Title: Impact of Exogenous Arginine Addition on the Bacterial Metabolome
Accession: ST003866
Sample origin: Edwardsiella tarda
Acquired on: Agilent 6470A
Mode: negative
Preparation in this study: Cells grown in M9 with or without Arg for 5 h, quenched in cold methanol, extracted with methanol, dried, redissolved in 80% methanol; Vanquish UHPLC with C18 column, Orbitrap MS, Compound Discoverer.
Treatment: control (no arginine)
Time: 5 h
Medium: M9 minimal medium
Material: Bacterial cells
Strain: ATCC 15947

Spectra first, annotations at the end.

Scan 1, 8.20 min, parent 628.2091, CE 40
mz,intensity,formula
78.958,5,O3P-
112.984,13,
227.201,100,
424.247,44,
492.233,21,
Scan 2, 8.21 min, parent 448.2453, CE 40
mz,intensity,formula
78.958,12,O3P-
196.038,6,C5H11NO5P-
220.865,5,
220.891,9,
251.201,100,C16H27O2-
448.247,28,C21H39NO7P- precursor
Scan 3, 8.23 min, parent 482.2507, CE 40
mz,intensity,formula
78.958,36,O3P-
96.968,5,H2O4P-
152.995,100,C3H6O5P-
227.201,53,C14H27O2-
381.204,24,C17H34O7P-
424.247,14,C19H39NO7P-

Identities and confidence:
1 (628.2091): Formula only (level 4): C28H33FN7O7P, [M-H]-.
2 (448.2453): Level 3: LPE 16:2 | C21H40NO7P | [M-H]-.
3 (482.2507): Tentative composition C21H41NO9P-. Likely class: Glycerophospholipids. Estimated probability 0.79.
